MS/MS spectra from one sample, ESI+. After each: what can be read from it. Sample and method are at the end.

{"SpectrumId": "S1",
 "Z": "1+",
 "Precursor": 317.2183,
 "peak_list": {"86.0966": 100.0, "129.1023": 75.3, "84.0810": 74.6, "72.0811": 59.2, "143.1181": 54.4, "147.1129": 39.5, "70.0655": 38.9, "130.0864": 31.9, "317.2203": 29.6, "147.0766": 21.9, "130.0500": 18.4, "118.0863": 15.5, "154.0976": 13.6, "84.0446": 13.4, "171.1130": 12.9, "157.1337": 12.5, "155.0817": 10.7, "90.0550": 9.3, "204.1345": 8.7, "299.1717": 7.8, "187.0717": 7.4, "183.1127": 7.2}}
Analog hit: leucylvalyllysine | CC(C)CC(N)C(=O)NC(C(=O)NC(CCCCN)C(=O)O)C(C)C | [M+H]+ | delta -42.0470 | -C3H6. (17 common, 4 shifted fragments) Ion C14H29N4O4+, neutral C14H28N4O4. The link is tentative. Retention 0.3 min.
Peaks:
  317.2203 = precursor
  204.1345 = C8H18N3O3+
  183.1127 = C9H15N2O2+
  171.1130 = C8H15N2O2+
  147.1129 = C6H15N2O2+
  147.0766 = C5H11N2O3+
  143.1181 = C7H15N2O+
  130.0864 = C6H12NO2+
  130.0500 = C5H8NO3+
  90.0550 = C3H8NO2+
  86.0966 = C5H12N+
  84.0810 = C5H10N+
  84.0446 = C4H6NO+
  72.0811 = C4H10N+
  70.0655 = C4H8N+

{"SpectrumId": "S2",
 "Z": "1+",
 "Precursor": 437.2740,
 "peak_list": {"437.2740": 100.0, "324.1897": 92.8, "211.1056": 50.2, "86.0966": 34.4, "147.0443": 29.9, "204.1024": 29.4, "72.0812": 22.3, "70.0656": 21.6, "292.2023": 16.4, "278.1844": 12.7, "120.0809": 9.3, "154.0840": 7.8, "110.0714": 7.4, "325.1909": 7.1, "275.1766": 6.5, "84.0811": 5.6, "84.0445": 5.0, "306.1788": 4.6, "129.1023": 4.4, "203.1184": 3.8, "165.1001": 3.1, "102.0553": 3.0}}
Likely formula C20H38N4O5 ([M+Na]+, ion C20H38N4NaO5+). Estimated probability 0.92. Retention 3.2 min.
Peaks:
  437.2740 = precursor
  324.1897 = C14H27N3NaO4+
  306.1788 = C14H25N3NaO3+
  292.2023 = C16H26N3O2+
  278.1844 = C13H25N3NaO2+
  211.1056 = C8H16N2NaO3+
  204.1024 = C12H14NO2+
  203.1184 = C12H15N2O+
  154.0840 = C6H13NNaO2+
  147.0443 = C9H7O2+
  120.0809 = C8H10N+
  110.0714 = C5H8N3+
  86.0966 = C5H12N+
  84.0811 = C5H10N+
  84.0445 = C4H6NO+
  72.0812 = C4H10N+
  70.0656 = C4H8N+

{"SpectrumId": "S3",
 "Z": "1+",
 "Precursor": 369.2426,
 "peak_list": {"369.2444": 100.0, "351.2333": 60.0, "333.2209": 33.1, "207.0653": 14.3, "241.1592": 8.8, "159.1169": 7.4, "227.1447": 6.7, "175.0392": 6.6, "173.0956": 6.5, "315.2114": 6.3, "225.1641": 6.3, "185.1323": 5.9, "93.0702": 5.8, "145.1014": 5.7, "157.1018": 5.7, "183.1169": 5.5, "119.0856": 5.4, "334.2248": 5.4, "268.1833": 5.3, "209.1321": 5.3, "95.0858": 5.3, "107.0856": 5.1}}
Best ion formula, uncertain: C24H33O3+. Estimated probability 0.80. Retention 4.4 min.
Peaks:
  369.2444 = precursor
  351.2333 = C24H31O2+ (loss of H2O)
  333.2209 = C24H29O+ (loss of 2 H2O)
  315.2114 = C24H27+ (loss of 3 H2O)
  241.1592 = C17H21O+
  225.1641 = C17H21+
  209.1321 = C16H17+
  185.1323 = C14H17+
  183.1169 = C14H15+
  175.0392 = C10H7O3+
  173.0956 = C12H13O+
  159.1169 = C12H15+
  157.1018 = C12H13+
  145.1014 = C11H13+
  119.0856 = C9H11+
  107.0856 = C8H11+
  95.0858 = C7H11+
  93.0702 = C7H9+

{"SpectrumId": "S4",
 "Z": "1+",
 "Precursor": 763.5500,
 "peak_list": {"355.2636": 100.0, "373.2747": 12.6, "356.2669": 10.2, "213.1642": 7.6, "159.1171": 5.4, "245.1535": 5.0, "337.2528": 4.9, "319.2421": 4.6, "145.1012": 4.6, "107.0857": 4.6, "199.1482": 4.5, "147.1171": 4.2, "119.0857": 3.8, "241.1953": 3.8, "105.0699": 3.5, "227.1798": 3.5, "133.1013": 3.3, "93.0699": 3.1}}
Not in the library, but it fragments like *OC1CCC2(C)C(C1)CC(O)C1C2CC(O)C2(C)C(C(C)CCC(=O)O)CCC12 with * = one 22:6 acyl chain offset by +44.0262 = +C2H4O. 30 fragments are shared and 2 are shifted. Likely C48H74O7, observed as [M+H]+. The formula is firmer than the structure. Retention 4.9 min.
Peaks:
  373.2747 = C24H37O3+
  355.2636 = C24H35O2+
  337.2528 = C24H33O+
  319.2421 = C24H31+
  245.1535 = C16H21O2+
  241.1953 = C18H25+
  227.1798 = C17H23+
  213.1642 = C16H21+
  199.1482 = C15H19+
  159.1171 = C12H15+
  147.1171 = C11H15+
  145.1012 = C11H13+

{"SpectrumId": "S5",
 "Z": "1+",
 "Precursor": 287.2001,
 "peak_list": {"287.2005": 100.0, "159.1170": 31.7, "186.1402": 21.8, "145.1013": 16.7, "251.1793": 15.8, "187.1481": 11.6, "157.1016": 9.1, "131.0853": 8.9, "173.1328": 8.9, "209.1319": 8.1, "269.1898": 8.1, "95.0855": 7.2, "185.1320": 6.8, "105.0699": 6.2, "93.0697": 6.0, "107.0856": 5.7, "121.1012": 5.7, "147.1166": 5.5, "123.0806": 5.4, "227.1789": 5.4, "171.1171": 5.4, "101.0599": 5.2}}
The ion is C19H27O2+. Estimated probability 0.98. Retention 5.0 min.
Peaks:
  287.2005 = precursor
  269.1898 = C19H25O+ (loss of H2O)
  251.1793 = C19H23+ (loss of 2 H2O)
  227.1789 = C17H23+ (loss of C2H4O2)
  209.1319 = C16H17+ (loss of C3H10O2)
  187.1481 = C14H19+
  186.1402 = C14H18+•
  185.1320 = C14H17+
  173.1328 = C13H17+
  171.1171 = C13H15+
  159.1170 = C12H15+
  157.1016 = C12H13+
  147.1166 = C11H15+
  145.1013 = C11H13+
  131.0853 = C10H11+
  123.0806 = C8H11O+
  121.1012 = C9H13+
  107.0856 = C8H11+
  105.0699 = C8H9+
  101.0599 = C5H9O2+
  95.0855 = C7H11+
  93.0697 = C7H9+

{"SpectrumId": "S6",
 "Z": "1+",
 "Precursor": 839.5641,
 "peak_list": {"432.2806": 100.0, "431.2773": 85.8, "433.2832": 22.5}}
The ion is C48H80NaO10+. Estimated probability 0.99. Retention 5.0 min.
Peaks:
  431.2773 = C24H40NaO5+

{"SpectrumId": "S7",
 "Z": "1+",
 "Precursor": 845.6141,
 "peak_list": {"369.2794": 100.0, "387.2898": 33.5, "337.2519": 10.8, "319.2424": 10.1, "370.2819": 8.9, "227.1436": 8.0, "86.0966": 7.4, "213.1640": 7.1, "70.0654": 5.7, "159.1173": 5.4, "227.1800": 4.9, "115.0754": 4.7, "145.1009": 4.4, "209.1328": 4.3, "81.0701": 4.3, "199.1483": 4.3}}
The ion is C50H85O10+. Estimated probability 0.97. Retention 5.7 min.
Ranked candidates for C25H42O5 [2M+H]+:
  Cholic Acid, Methyl Ester, COC(=O)CCC(C)C1CCC2C3C(O)CC4CC(O)CCC4(C)C3CC(O)C12C 30%
  COC(=O)CCC(C)C1CC(O)C2C3C(O)CC4CC(O)CCC4(C)C3CCC12C 3%
  not listed 67%
Peaks:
  387.2898 = C25H39O3+
  369.2794 = C25H37O2+
  337.2519 = C24H33O+
  319.2424 = C24H31+
  227.1800 = C17H23+
  227.1436 = C16H19O+
  213.1640 = C16H21+
  209.1328 = C16H17+
  199.1483 = C15H19+
  159.1173 = C12H15+
  145.1009 = C11H13+
  115.0754 = C6H11O2+
  81.0701 = C6H9+

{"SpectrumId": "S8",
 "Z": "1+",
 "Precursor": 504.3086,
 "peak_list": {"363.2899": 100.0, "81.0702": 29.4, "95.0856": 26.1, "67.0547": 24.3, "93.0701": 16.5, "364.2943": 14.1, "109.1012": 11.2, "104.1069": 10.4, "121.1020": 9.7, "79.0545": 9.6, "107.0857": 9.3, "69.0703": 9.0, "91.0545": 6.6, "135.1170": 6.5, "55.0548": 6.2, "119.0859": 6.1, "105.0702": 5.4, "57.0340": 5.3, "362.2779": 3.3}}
Lipid LPE 20:3 (C25H46NO7P, [M+H]+); chains and positions are not fixed. Estimated probability 0.94. Retention 6.1 min.
Peaks:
  363.2899 = C23H39O3+
  135.1170 = C10H15+
  121.1020 = C9H13+
  119.0859 = C9H11+
  109.1012 = C8H13+
  107.0857 = C8H11+
  105.0702 = C8H9+
  104.1069 = C5H14NO+
  95.0856 = C7H11+
  93.0701 = C7H9+
  91.0545 = C7H7+
  81.0702 = C6H9+
  79.0545 = C6H7+
  69.0703 = C5H9+
  67.0547 = C5H7+
  57.0340 = C3H5O+
  55.0548 = C4H7+

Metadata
Organism or sample type: Mus musculus
Acquired on: Q Exactive
Study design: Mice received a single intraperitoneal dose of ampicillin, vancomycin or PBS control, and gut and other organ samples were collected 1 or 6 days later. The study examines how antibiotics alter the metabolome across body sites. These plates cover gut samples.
Material: jejunum
Method: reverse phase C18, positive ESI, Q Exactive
Extract: methanol-water (1:1)
Title: ABX 3D Mouse Plates 1-16
